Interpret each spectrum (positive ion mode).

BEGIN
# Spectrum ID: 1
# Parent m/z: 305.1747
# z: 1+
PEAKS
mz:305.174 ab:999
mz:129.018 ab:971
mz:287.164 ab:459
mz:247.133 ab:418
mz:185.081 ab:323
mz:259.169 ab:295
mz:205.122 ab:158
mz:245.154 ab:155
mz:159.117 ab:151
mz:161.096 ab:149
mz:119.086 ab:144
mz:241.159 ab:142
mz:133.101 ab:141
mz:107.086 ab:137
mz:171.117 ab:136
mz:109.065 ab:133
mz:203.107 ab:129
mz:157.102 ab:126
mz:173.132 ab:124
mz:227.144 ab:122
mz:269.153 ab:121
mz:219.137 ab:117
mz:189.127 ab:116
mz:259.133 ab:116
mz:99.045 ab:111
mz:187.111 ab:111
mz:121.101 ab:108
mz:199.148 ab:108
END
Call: Composition C18H25O4+; not identified further. tR 512 s.
Annotated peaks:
  305.174 = C18H25O4+ (precursor)
  259.169 = C17H23O2+ (CH2O2 lost)
  247.133 = C15H19O3+ (C3H6O lost)
  245.154 = C16H21O2+ (C2H4O2 lost)
  227.144 = C16H19O+ (C2H6O3 lost)
  205.122 = C13H17O2+
  203.107 = C13H15O2+
  199.148 = C15H19+
  189.127 = C13H17O+
  185.081 = C9H13O4+
  173.132 = C13H17+
  171.117 = C13H15+
  161.096 = C11H13O+
  159.117 = C12H15+
  129.018 = C5H5O4+
  121.101 = C9H13+
  119.086 = C9H11+
  109.065 = C7H9O+
  107.086 = C8H11+
  99.045 = C5H7O2+

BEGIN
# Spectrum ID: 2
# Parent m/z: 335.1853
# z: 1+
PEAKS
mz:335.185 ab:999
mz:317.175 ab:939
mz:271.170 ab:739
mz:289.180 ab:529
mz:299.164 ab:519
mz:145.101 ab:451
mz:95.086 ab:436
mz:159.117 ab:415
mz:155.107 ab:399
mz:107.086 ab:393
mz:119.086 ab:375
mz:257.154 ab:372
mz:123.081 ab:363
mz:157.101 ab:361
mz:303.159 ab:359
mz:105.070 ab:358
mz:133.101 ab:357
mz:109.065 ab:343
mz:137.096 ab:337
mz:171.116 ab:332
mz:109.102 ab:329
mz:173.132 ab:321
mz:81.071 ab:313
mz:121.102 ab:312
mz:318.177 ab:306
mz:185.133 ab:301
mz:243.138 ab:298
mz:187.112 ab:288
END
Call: Composition C19H27O5+; not identified further. tR 514 s.
Annotated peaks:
  335.185 = C19H27O5+ (precursor)
  317.175 = C19H25O4+ (H2O lost)
  303.159 = C18H23O4+ (CH4O lost)
  299.164 = C19H23O3+ (2 H2O lost)
  271.170 = C18H23O2+ (CH2O2 + H2O lost)
  257.154 = C17H21O2+ (C2H6O3 lost)
  187.112 = C13H15O+
  185.133 = C14H17+
  159.117 = C12H15+
  155.107 = C9H15O2+
  137.096 = C9H13O+
  123.081 = C8H11O+
  121.102 = C9H13+
  119.086 = C9H11+
  109.102 = C8H13+
  109.065 = C7H9O+
  107.086 = C8H11+
  105.070 = C8H9+
  95.086 = C7H11+
  81.071 = C6H9+

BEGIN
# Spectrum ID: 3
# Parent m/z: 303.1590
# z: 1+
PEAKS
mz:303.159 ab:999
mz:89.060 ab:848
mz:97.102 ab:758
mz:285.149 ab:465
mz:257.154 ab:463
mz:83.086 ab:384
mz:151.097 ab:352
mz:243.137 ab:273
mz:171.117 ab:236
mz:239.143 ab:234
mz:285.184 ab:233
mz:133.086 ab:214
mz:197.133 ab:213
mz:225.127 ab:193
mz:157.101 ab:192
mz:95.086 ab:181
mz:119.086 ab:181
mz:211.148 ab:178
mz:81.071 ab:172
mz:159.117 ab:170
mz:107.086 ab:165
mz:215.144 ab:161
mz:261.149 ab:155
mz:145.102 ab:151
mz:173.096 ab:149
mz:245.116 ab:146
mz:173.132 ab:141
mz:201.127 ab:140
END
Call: Composition C18H23O4+; not identified further. tR 515 s.
Annotated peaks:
  303.159 = C18H23O4+ (precursor)
  285.149 = C18H21O3+ (H2O lost)
  261.149 = C16H21O3+ (C2H2O lost)
  257.154 = C17H21O2+ (CH2O2 lost)
  215.144 = C15H19O+ (C3H4O3 lost)
  201.127 = C14H17O+
  197.133 = C15H17+
  173.096 = C12H13O+
  171.117 = C13H15+
  159.117 = C12H15+
  151.097 = C6H15O4+
  119.086 = C9H11+
  107.086 = C8H11+
  97.102 = C7H13+
  95.086 = C7H11+
  83.086 = C6H11+
  81.071 = C6H9+

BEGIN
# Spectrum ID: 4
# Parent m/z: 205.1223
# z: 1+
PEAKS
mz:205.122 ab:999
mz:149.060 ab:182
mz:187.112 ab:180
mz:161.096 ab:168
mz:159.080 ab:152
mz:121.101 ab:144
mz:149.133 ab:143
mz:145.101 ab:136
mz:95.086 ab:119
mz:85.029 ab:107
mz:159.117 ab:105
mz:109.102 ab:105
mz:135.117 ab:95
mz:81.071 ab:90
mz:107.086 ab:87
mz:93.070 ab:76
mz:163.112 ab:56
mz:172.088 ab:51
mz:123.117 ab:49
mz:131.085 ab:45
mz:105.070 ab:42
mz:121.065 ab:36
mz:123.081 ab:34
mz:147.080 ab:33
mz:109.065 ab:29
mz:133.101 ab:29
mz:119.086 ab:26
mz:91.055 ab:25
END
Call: Composition C13H17O2+; not identified further. tR 516 s.
Annotated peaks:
  205.122 = C13H17O2+ (precursor)
  187.112 = C13H15O+ (H2O lost)
  172.088 = C12H12O+•
  163.112 = C11H15O+ (C2H2O lost)
  161.096 = C11H13O+ (C2H4O lost)
  159.117 = C12H15+ (CH2O2 lost)
  159.080 = C11H11O+ (C2H6O lost)
  149.133 = C11H17+ (C2O2 lost)
  149.060 = C9H9O2+ (C4H8 lost)
  147.080 = C10H11O+ (C3H6O lost)
  135.117 = C10H15+ (C3H2O2 lost)
  131.085 = C10H11+ (C3H6O2 lost)
  123.117 = C9H15+ (C4H2O2 lost)
  123.081 = C8H11O+ (C5H6O lost)
  121.101 = C9H13+ (C4H4O2 lost)
  121.065 = C8H9O+ (C5H8O lost)
  119.086 = C9H11+ (C4H6O2 lost)
  109.102 = C8H13+ (C5H4O2 lost)
  109.065 = C7H9O+ (C6H8O lost)
  107.086 = C8H11+ (C5H6O2 lost)
  105.070 = C8H9+
  95.086 = C7H11+
  93.070 = C7H9+
  91.055 = C7H7+
  85.029 = C4H5O2+
  81.071 = C6H9+

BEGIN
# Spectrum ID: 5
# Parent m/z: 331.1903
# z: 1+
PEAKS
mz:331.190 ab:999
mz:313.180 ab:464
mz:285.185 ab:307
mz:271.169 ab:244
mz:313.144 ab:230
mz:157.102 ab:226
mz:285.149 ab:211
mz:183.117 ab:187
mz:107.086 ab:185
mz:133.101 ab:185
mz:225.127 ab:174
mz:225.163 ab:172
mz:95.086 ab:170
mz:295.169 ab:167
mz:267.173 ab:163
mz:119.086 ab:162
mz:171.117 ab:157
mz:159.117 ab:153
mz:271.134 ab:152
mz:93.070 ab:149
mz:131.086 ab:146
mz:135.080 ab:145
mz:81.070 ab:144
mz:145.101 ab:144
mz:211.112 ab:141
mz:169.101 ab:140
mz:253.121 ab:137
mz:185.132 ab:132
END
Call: Composition C20H27O4+; not identified further. tR 516 s.
Annotated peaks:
  331.190 = C20H27O4+ (precursor)
  313.180 = C20H25O3+ (H2O lost)
  285.185 = C19H25O2+ (CH2O2 lost)
  285.149 = C18H21O3+ (C2H6O lost)
  271.169 = C18H23O2+ (C2H4O2 lost)
  271.134 = C17H19O3+ (C3H8O lost)
  211.112 = C15H15O+
  185.132 = C14H17+
  171.117 = C13H15+
  159.117 = C12H15+
  135.080 = C9H11O+
  131.086 = C10H11+
  119.086 = C9H11+
  107.086 = C8H11+
  95.086 = C7H11+
  93.070 = C7H9+
  81.070 = C6H9+

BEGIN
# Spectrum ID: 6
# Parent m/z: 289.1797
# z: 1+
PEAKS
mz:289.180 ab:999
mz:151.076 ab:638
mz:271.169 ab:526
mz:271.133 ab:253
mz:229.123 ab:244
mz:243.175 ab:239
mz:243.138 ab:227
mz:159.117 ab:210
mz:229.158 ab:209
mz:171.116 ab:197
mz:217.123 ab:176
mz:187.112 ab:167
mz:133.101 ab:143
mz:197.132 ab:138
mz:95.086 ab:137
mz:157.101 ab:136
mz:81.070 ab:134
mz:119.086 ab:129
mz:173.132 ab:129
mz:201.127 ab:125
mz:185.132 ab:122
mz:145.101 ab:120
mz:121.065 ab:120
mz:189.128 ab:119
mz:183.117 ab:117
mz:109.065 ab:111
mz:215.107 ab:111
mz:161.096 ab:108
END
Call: Composition C18H25O3+; not identified further. tR 518 s.
Annotated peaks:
  289.180 = C18H25O3+ (precursor)
  271.169 = C18H23O2+ (H2O lost)
  243.175 = C17H23O+ (CH2O2 lost)
  243.138 = C16H19O2+ (C2H6O lost)
  229.123 = C15H17O2+ (C3H8O lost)
  217.123 = C14H17O2+ (C4H8O lost)
  215.107 = C14H15O2+ (C4H10O lost)
  201.127 = C14H17O+ (C4H8O2 lost)
  197.132 = C15H17+ (C3H8O3 lost)
  189.128 = C13H17O+
  187.112 = C13H15O+
  185.132 = C14H17+
  183.117 = C14H15+
  173.132 = C13H17+
  161.096 = C11H13O+
  159.117 = C12H15+
  151.076 = C9H11O2+
  121.065 = C8H9O+
  119.086 = C9H11+
  109.065 = C7H9O+
  95.086 = C7H11+
  81.070 = C6H9+

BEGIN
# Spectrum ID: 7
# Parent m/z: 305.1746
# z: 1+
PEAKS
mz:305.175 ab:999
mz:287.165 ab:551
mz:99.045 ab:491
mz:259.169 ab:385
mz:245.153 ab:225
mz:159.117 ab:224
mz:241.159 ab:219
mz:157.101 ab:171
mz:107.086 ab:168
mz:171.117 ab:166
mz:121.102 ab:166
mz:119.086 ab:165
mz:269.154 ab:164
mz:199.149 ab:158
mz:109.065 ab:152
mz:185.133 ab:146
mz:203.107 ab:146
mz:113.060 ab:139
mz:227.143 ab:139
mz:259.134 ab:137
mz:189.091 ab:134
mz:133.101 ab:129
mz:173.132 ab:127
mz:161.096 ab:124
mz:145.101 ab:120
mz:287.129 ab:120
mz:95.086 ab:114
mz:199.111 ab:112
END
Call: Composition C18H25O4+; not identified further. tR 518 s.
Annotated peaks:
  305.175 = C18H25O4+ (precursor)
  287.165 = C18H23O3+ (H2O lost)
  269.154 = C18H21O2+ (2 H2O lost)
  259.134 = C16H19O3+ (C2H6O lost)
  241.159 = C17H21O+ (CH2O2 + H2O lost)
  227.143 = C16H19O+ (C2H6O3 lost)
  203.107 = C13H15O2+
  199.149 = C15H19+
  189.091 = C12H13O2+
  185.133 = C14H17+
  173.132 = C13H17+
  171.117 = C13H15+
  161.096 = C11H13O+
  159.117 = C12H15+
  121.102 = C9H13+
  119.086 = C9H11+
  113.060 = C6H9O2+
  109.065 = C7H9O+
  107.086 = C8H11+
  99.045 = C5H7O2+
  95.086 = C7H11+

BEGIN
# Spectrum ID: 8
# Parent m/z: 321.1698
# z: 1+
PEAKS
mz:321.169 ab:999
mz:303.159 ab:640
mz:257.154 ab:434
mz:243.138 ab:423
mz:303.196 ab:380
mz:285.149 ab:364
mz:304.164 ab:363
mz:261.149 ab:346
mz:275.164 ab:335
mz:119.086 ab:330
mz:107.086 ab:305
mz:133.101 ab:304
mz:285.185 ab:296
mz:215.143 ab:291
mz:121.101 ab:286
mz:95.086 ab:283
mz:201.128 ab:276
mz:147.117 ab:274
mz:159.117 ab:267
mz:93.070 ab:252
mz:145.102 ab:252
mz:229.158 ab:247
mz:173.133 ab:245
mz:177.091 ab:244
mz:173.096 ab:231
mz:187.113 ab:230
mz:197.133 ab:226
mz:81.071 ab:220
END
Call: C18H25O5+; most likely C18H24O5 as [M+H]+. No structure assigned. tR 519 s.
Annotated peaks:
  321.169 = C18H25O5+ (precursor)
  303.159 = C18H23O4+ (H2O lost)
  285.149 = C18H21O3+ (2 H2O lost)
  275.164 = C17H23O3+ (CH2O2 lost)
  261.149 = C16H21O3+ (C2H4O2 lost)
  257.154 = C17H21O2+ (CH2O2 + H2O lost)
  243.138 = C16H19O2+ (C2H6O3 lost)
  215.143 = C15H19O+
  201.128 = C14H17O+
  197.133 = C15H17+
  187.113 = C13H15O+
  177.091 = C11H13O2+
  173.133 = C13H17+
  173.096 = C12H13O+
  159.117 = C12H15+
  147.117 = C11H15+
  121.101 = C9H13+
  119.086 = C9H11+
  107.086 = C8H11+
  95.086 = C7H11+
  93.070 = C7H9+
  81.071 = C6H9+

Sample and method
Source given for the study: environmental samples
Acquired on: Q Exactive
Preparation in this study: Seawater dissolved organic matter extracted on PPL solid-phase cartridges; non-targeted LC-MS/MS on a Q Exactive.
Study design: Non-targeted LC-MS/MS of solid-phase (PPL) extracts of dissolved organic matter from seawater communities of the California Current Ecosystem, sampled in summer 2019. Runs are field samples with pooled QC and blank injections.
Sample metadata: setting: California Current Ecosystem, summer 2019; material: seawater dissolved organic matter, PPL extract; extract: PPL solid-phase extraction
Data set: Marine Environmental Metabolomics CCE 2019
